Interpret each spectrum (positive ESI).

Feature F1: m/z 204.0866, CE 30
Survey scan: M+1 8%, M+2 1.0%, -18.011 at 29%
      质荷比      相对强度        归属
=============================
 138.0549       100 C7H8NO2+ loss of CH6O3
 126.0549        41 C6H8NO2+ loss of C2H6O3
 144.0656        38 C6H10NO3+ loss of C2H4O2
  84.0446        19 C4H6NO+
 168.0655        13 C8H10NO3+ loss of 2 H2O
  96.0444        12 C5H6NO+
  98.0601        12 C5H8NO+
 186.0759         8 C8H12NO4+ loss of H2O
 204.0857         8 C8H14NO5+ (precursor)
  60.0450         5 C2H6NO+
  97.0284         5 C5H5O2+
 109.0285         5 C6H5O2+ loss of C2H9NO3
 158.0813         4
 127.0389         3
 114.0550         3
  81.0338         3
 139.0584         3
  70.0657         2
 124.0393         2
Annotation: Composition C8H14NO5+; not identified further. Class: Organooxygen compounds. (p = 1.00). RT 0.8 min.

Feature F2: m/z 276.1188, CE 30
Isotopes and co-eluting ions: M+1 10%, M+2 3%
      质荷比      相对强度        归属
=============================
 276.1192       100 C10H18N3O6+ (precursor)
 132.0768        18 C4H10N3O2+
  84.0446        11 C4H6NO+
 258.1087        11 C10H16N3O5+ loss of H2O
 170.0561         7 C6H8N3O3+
  90.0550         6 C3H8NO2+
 114.0663         5 C4H8N3O+
 130.0499         5 C5H8NO3+
 186.0874         4 C7H12N3O3+ loss of C3H6O3
 240.0980         3 C10H14N3O4+ loss of 2 H2O
 241.0819         3 C10H13N2O5+ loss of H2O + NH3
  98.0601         3 C5H8NO+
 259.0917         3 C10H15N2O6+ loss of NH3
 144.0656         3 C6H10NO3+
  74.0717         2
 148.0605         2 C5H10NO4+
  84.0809         2 C5H10N+
 184.0721         2 C7H10N3O3+ loss of C3H8O3
 102.0550         2 C4H8NO2+
 116.0707         2 C5H10NO2+
 172.0716         2 C6H10N3O3+
  97.0285         2 C5H5O2+
  99.0441         2 C5H7O2+
 115.0503         1 C4H7N2O2+
  87.0554         1 C3H7N2O+
 228.0981         1 C9H14N3O4+ loss of CH4O2
 117.0546         1 C5H9O3+
 210.0873         1 C9H12N3O3+ loss of CH6O3
  83.0606         1 C4H7N2+
 147.0768         1 C5H11N2O3+
 212.1031         1 C9H14N3O3+ loss of CH2O2 + H2O
 127.0390         1 C6H7O3+
 130.0863         1 C6H12NO2+
 126.0661         1 C5H8N3O+
 222.0875         1 C10H12N3O3+ loss of 3 H2O
  70.0658         1  C4H8N+
Annotation: Composition C10H18N3O6+; not identified further. (p = 0.97). RT 0.8 min.

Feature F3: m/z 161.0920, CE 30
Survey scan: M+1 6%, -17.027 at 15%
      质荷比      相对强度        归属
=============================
  90.0550       100 C3H8NO2+ loss of C3H5NO
 118.0863        96 C5H12NO2+ loss of HNCO
  84.0810        57 C5H10N+ loss of CH3NO3
 103.0390        35 C4H7O3+ loss of C2H6N2
  98.0601        33 C5H8NO+ loss of CH5NO2
  60.0814        30 C3H10N+
 126.0913        27
 144.0656        26 C6H10NO3+ loss of NH3
 161.0917        26 C6H13N2O3+ (precursor)
 102.0914        23 C5H12NO+ loss of CHNO2
 116.0706        20 C5H10NO2+ loss of CH3NO
 115.0868        13 C5H11N2O+ loss of CH2O2
  70.0656        13 C4H8N+ loss of C2H5NO3
  84.0447        12 C4H6NO+ loss of C2H7NO2
 114.0550        12 C5H8NO2+ loss of CH5NO
 100.0756        12 C5H10NO+ loss of CH3NO2
  85.0286        10 C4H5O2+ loss of C2H8N2O
  87.0442        10 C4H7O2+ loss of C2H6N2O
  58.0658         9  C3H8N+
 144.1021         8
  56.0501         8  C3H6N+
 143.1180         8
 102.0548         7 C4H8NO2+ loss of C2H5NO
  72.0450         7 C3H6NO+ loss of C3H7NO2
  59.0737         6
 130.0499         5 C5H8NO3+ loss of CH5N
  85.0650         4
 143.0816         4
 101.0710         3
 133.0347         3
  67.0548         3
 116.1069         3
 126.0548         2
 115.0944         2
  73.0289         2
  71.0691         2
Annotation: Likely formula C6H12N2O3 ([M+H]+, ion C6H13N2O3+). (p = 0.83). RT 0.8 min.
Candidates for C6H12N2O3 [M+H]+, with the chance of each: 18% beta-Ala-Ala, CC(NC(=O)CCN)C(=O)O; 5% alanyl-L-alanine, CC(N)C(=O)NC(C)C(=O)O; 77% something else

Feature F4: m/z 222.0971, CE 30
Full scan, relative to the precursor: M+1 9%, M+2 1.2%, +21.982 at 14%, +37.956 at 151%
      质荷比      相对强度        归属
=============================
 138.0550       100 C7H8NO2+ loss of CH8O4
 126.0550        52 C6H8NO2+ loss of C2H8O4
 144.0656        39 C6H10NO3+ loss of C2H6O3
 168.0656        25 C8H10NO3+ loss of 3 H2O
 186.0762        23 C8H12NO4+ loss of 2 H2O
  84.0446        19 C4H6NO+
 204.0869        17 C8H14NO5+ loss of H2O
  98.0601        10 C5H8NO+
  96.0444         9 C5H6NO+
  60.0450         5 C2H6NO+
  97.0284         4 C5H5O2+
 127.0390         4 C6H7O3+ loss of C2H9NO3
 109.0285         3 C6H5O2+
 139.0585         2
  81.0338         2  C5H5O+
Annotation: Putatively N-acetylglucosamine (C8H15NO6, [M+H]+): OC1C(CO)OC(O)C(NC(C)=O)C1O Could also be N-Acetyl-D-Mannosamine (CC(O)=NC(C=O)C(O)C(O)C(O)CO). Belongs to Organooxygen compounds. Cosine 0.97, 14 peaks. RT 0.8 min.

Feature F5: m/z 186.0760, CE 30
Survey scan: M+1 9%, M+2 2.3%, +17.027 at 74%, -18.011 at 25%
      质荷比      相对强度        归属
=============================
 116.0707       100 C5H10NO2+ loss of C3H2O2
 138.0550        88 C7H8NO2+ loss of CH4O2
 144.0656        41 C6H10NO3+ loss of C2H2O
 114.0664        36
 126.0550        30 C6H8NO2+ loss of C2H4O2
  70.0657        28  C4H8N+
  84.0447        19 C4H6NO+
 140.0820        17
  98.0601        16 C5H8NO+ loss of C3H4O3
  96.0444        15 C5H6NO+ loss of C3H6O3
 168.0656        11 C8H10NO3+ loss of H2O
  87.0555        11
 115.0503        11
 158.0926        10
 114.0551         8 C5H8NO2+ loss of C3H4O2
 145.0606         7
  84.0810         6 C5H10N+
 140.0708         6 C7H10NO2+ loss of CH2O2
  97.0285         6 C5H5O2+ loss of C3H7NO2
 109.0285         6 C6H5O2+ loss of C2H7NO2
  72.0449         6 C3H6NO+
 130.0501         6 C5H8NO3+ loss of C3H4O
  60.0451         6 C2H6NO+
 142.0500         6 C6H8NO3+ loss of C2H4O
  86.0967         5 C5H12N+ loss of C3O4
 168.0774         5
 128.1069         5
 127.0391         4 C6H7O3+ loss of C2H5NO
  81.0339         4
  72.0813         3
 128.0707         3
 116.0342         3
 139.0584         3
  68.0500         2
  99.0441         2
 112.0870         2
Annotation: Tentative composition C8H12NO4+. May be an in-source fragment. (p = 0.78) Possibly an in-source product of F4. RT 0.8 min.

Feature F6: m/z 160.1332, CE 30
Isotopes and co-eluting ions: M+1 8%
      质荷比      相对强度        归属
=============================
 160.1333       100 C8H18NO2+ (precursor)
 101.0598        50 C5H9O2+ loss of C3H9N
  60.0814        35 C3H10N+
  55.0549        13   C4H7+
  83.0494         9 C5H7O+ loss of C3H11NO
  87.0999         3
  59.0498         3  C3H7O+
 143.1263         2
  86.0966         2 C5H12N+ loss of C3H6O2
 114.0915         1
 102.0630         1
Annotation: Composition C8H18NO2+; not identified further. (p = 1.00). RT 0.8 min.

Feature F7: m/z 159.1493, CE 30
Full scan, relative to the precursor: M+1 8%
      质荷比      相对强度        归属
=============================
  86.0966       100 C5H12N+ (*CCCCCN)
 142.1228        61 C8H16NO+ loss of NH3
 159.1494        42 C8H19N2O+ (precursor)
 101.0598        31
  60.0814        21 C3H10N+ loss of C5H9NO
  70.0657        19 C4H8N+ loss of C4H11NO
  86.0603        16 C4H8NO+ (*CNC(=O)CC)
 113.0710        12
  72.0813        11 C4H10N+ (*CCCCN)
  55.0549         7   C4H7+
  83.0494         5 C5H7O+ loss of C3H12N2
 103.1231         5 C5H15N2+ (*NCCCCCN)
  69.0704         4 C5H9+ loss of C3H10N2O
 114.0550         4
  57.0342         4  C3H5O+
  74.0605         3 C3H8NO+ loss of C5H11N
 100.0757         3 C5H10NO+ (*CCNC(=O)CC)
  84.0809         2 C5H10N+ loss of C3H9NO
Annotation: C3:0 Cadaverine, C8H18N2O, [M+H]+, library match (level 2). SMILES CCC(=O)NCCCCCN. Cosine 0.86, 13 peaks. RT 0.9 min.

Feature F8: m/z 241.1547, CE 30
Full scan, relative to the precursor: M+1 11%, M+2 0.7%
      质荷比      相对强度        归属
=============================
 241.1546       100 C12H21N2O3+ (precursor)
  58.0657         3  C3H8N+
  84.0810         3 C5H10N+
 196.0967         3 C10H14NO3+ loss of C2H7N
 128.1069         2 C7H14NO+
  70.0656         1  C4H8N+
 144.1020         1 C7H14NO2+ loss of C5H7NO
Annotation: Composition C12H21N2O3+; not identified further. Class: Carboxylic acids and derivatives. (p = 1.00). RT 0.9 min.
Candidates, with the chance of each: 30% N,N-dimethyl-prolyl-proline, C[N+]1(C)CCCC1C(=O)N1CCCC1C(=O)O as [M]+; 3% CN(C)CCC=CC(=O)N1CCCC1C(=O)O as [M+H]+ (in silico); 67% something else

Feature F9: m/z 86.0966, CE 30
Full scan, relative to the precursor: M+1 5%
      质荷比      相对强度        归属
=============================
  69.0704       100 C5H9+ loss of NH3
  86.0966        96 C5H12N+ (precursor)
  57.0579        28
  58.0658        11 C3H8N+ loss of C2H4
  56.0501         8 C3H6N+ loss of C2H6
  69.0340         4
  67.0548         3
  70.0737         2
  71.0734         2
Annotation: Composition C5H12N+; not identified further. May be an in-source fragment. (p = 1.00). RT 0.9 min.

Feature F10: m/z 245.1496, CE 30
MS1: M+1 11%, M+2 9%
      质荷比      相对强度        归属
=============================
 245.1495       100 C11H21N2O4+ (precursor)
  70.0656        15  C4H8N+
 116.0706         9 C5H10NO2+
 100.0756         8 C5H10NO+
 227.1025         6
  60.0814         5 C3H10N+
  84.0810         5 C5H10N+
 140.0707         4 C7H10NO2+
  84.0446         4 C4H6NO+
 114.0550         4 C5H8NO2+
  58.0658         4  C3H8N+
 174.0397         4
 132.0766         3
 186.0879         3
 158.0813         2 C7H12NO3+ loss of C4H9NO
 129.1021         2 C6H13N2O+
  86.0966         2 C5H12N+
  72.0812         2 C4H10N+
 181.0970         1 C9H13N2O2+ loss of C2H8O2
 132.0656         1 C5H10NO3+
 102.0549         1 C4H8NO2+
 128.0341         1 C5H6NO3+
 228.1009         1
  90.0550         1 C3H8NO2+
 209.0921         1
 228.1361         1
  59.0736         1
  73.0288         1 C3H5O2+
 114.0665         1
 186.1122         1 C9H16NO3+ loss of C2H5NO
 112.0504         1
 140.0819         1
 184.0719         1
  86.0602         1
 112.0757         1
Annotation: Composition C11H21N2O4+; not identified further. Class: Carboxylic acids and derivatives. (p = 0.98). RT 0.9 min.

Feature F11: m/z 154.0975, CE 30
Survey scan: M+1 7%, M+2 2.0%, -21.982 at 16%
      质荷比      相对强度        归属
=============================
  95.0604       100 C5H7N2+ (*CCc1c[nH]cn1)
 112.0869        30 C5H10N3+ loss of C2H2O
 154.0975        27 C7H12N3O+ (precursor)
 136.0869        18 C7H10N3+ loss of H2O
 131.0189         8
 137.0709         5 C7H9N2O+ loss of NH3
 149.0296         4
 100.0242         3
 118.0350         2
Annotation: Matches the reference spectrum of N-Acetylhistamine. Formula C7H11N3O, ion [M+H]+, structure CC(=O)NCCc1c[nH]cn1. (Organic acids and derivatives / Carboxylic acids and derivatives). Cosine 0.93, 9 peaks. RT 0.9 min.

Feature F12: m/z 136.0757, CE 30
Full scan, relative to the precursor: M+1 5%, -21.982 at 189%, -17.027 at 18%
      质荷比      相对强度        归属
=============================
  91.0543       100 C7H7+ loss of CH3NO
 131.0186        56
 136.0758        54 C8H10NO+ (precursor)
 119.0495        49 C8H7O+ loss of NH3
  97.9733        23
Annotation: Composition C8H10NO+; not identified further. May be an in-source fragment. (p = 1.00). RT 0.9 min.

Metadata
MS platform: Thermo Scientific Q Exactive Plus
